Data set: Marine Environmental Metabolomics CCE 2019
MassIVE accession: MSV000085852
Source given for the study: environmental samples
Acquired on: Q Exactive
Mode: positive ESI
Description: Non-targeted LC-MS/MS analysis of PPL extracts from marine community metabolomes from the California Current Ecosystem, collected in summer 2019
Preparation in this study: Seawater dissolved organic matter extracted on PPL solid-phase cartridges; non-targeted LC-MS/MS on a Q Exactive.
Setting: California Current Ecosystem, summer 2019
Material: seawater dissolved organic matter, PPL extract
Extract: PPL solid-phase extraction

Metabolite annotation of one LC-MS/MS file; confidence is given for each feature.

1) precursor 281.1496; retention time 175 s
281.150: 100 [C14H21N2O4+ (precursor)] / 147.092: 25 [C9H11N2+] / 263.103: 10 / 263.139: 9 / 264.123: 4 / 192.102: 4 [C11H14NO2+ (C3H7NO2 lost)] / 235.108: 3 [C12H15N2O3+ (C2H6O lost)] / 249.094: 3 / 119.086: 2 [C9H11+] / 175.075: 2 / 219.115: 2 / 236.091: 2 / 124.076: 2 [C7H10NO+] / 235.146: 2 / 163.039: 2 [C9H7O3+] / 218.118: 2 [C13H16NO2+ (CH5NO2 lost)] / 218.082: 2 [C12H12NO3+ (C2H9NO lost)] / 217.083: 2 / 236.128: 2 / 264.088: 2 / 189.090: 2 / 190.087: 2 [C11H12NO2+ (C3H9NO2 lost)] / 161.096: 2 [C11H13O+] / 145.101: 1 / 175.111: 1 / 246.113: 1 [C14H16NO3+ (H2O + NH3 lost)] / 133.101: 1 / 149.096: 1 / 164.107: 1 [C10H14NO+] / 107.086: 1 [C8H11+] / 173.096: 1 [C12H13O+] / 99.045: 1 [C5H7O2+] / 121.065: 1 [C8H9O+] / 121.102: 1 [C9H13+] / 147.116: 1 / 171.082: 1 [C12H11O+]
ID: Ion formula C14H21N2O4+; adduct and structure open. Confidence 0.94.

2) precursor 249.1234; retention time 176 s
231.113: 100 [C13H15N2O2+ (H2O lost)] / 249.124: 49 [C13H17N2O3+ (precursor)] / 216.090: 9 / 203.119: 7 [C12H15N2O+ (CH2O2 lost)] / 188.094: 4 / 130.087: 2
ID: C13H17N2O3+; most likely C13H16N2O3 as [M+H]+. No structure assigned. Confidence 0.90.
Possible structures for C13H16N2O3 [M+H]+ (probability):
  Cc1c(N)c(O)c2c(C)c3n(c2c1O)CCC3O: 5%
  Cc1c(CO)c2c(n1C)C(=O)C=C(N(C)C)C2=O: 5%
  CC1=C(N2CC2)C(=O)C(CCO)=C(N2CC2)C1=O: 3%
  not listed: 87%

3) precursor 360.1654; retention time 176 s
80.050: 100 [C5H6N+] / 140.071: 40 [C7H10NO2+] / 122.060: 30 [C7H8NO+] / 130.087: 25 [C6H12NO2+] / 158.081: 14 [C7H12NO3+] / 98.061: 11 [C5H8NO+] / 325.091: 11 / 83.050: 9 [C5H7O+] / 297.097: 8 / 279.086: 8 / 307.117: 8 / 94.066: 7 [C6H8N+] / 79.055: 7 [C6H7+] / 214.071: 7 [C9H12NO5+] / 325.128: 6 / 111.044: 6 [C6H7O2+] / 300.144: 6 [C14H22NO6+ (C2H4O2 lost)] / 307.081: 6 / 279.122: 5 / 343.101: 5 / 261.112: 5 / 102.056: 5 [C4H8NO2+] / 233.081: 5 [C13H13O4+] / 129.055: 4 [C6H9O3+] / 148.061: 4 / 261.076: 4 / 143.070: 4 / 97.065: 3 / 251.091: 3 / 289.107: 3 / 343.137: 3 / 335.188: 3 / 86.097: 3 / 233.117: 3 / 231.098: 3 / 84.045: 3
ID: Best ion formula, uncertain: C16H26NO8+. Confidence 0.85.

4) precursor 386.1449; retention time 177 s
351.108: 100 [C17H19O8+ (H2O + NH3 lost)] / 369.117: 65 / 333.097: 63 [C17H17O7+ (2 H2O + NH3 lost)] / 305.103: 63 [C16H17O6+ (CH7NO3 lost)] / 323.112: 53 / 351.145: 39 / 333.134: 37 / 287.092: 36 [C16H15O5+ (CH9NO4 lost)] / 259.097: 32 [C15H15O4+] / 315.123: 23 / 287.128: 22 / 277.108: 22 [C15H17O5+] / 386.144: 21 [C17H24NO9+ (precursor)] / 368.134: 21 [C17H22NO8+ (H2O lost)] / 305.139: 21 / 315.087: 20 [C17H15O6+ (H9NO3 lost)] / 215.107: 20 [C14H15O2+] / 243.102: 20 [C15H15O3+] / 231.102: 19 [C14H15O3+] / 245.081: 17 [C14H13O4+] / 350.125: 16 [C17H20NO7+ (2 H2O lost)] / 261.112: 15 [C15H17O4+] / 173.096: 14 [C12H13O+] / 189.091: 14 [C12H13O2+] / 369.156: 14 / 263.093: 13 [C14H15O5+] / 217.086: 13 [C13H13O3+] / 309.099: 13 [C15H17O7+ (C2H7NO2 lost)] / 241.087: 13 [C15H13O3+] / 291.087: 13 [C15H15O6+ (C2H9NO3 lost)] / 203.106: 12 / 269.116: 12 / 245.117: 12 / 241.123: 11 [C16H17O2+] / 201.091: 11 [C13H13O2+] / 213.091: 11 [C14H13O2+]
ID: Ion formula C17H24NO9+; adduct and structure open. Confidence 1.00.

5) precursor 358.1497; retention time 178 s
323.113: 100 [C16H19O7+ (H2O + NH3 lost)] / 341.124: 65 [C16H21O8+ (NH3 lost)] / 305.102: 58 [C16H17O6+ (2 H2O + NH3 lost)] / 277.108: 55 [C15H17O5+ (CH7NO3 lost)] / 259.097: 41 [C15H15O4+ (CH9NO4 lost)] / 295.118: 39 [C15H19O6+ (CH5NO2 lost)] / 340.088: 36 / 231.102: 27 [C14H15O3+] / 287.091: 20 / 137.084: 20 / 340.139: 20 [C16H22NO7+ (H2O lost)] / 295.082: 19 [C14H15O7+ (C2H9NO lost)] / 305.138: 19 / 249.113: 19 [C14H17O4+] / 323.076: 18 / 139.039: 18 [C7H7O3+] / 189.091: 18 [C12H13O2+] / 217.086: 17 / 203.106: 16 / 341.086: 16 / 233.117: 16 / 173.096: 16 [C12H13O+] / 213.091: 15 [C14H13O2+] / 277.072: 15 [C14H13O6+ (C2H11NO2 lost)] / 294.099: 15 [C14H16NO6+ (C2H8O2 lost)] / 215.106: 15 [C14H15O2+] / 86.097: 15 / 187.112: 14 [C13H15O+] / 111.044: 13 [C6H7O2+] / 322.092: 13 / 323.149: 13 / 263.092: 13 [C14H15O5+ (C2H9NO3 lost)] / 161.096: 13 [C11H13O+] / 241.086: 13 [C15H13O3+] / 259.133: 12 / 163.075: 11 [C10H11O2+]
ID: Ion formula C16H24NO8+; adduct and structure open. Confidence 1.00.
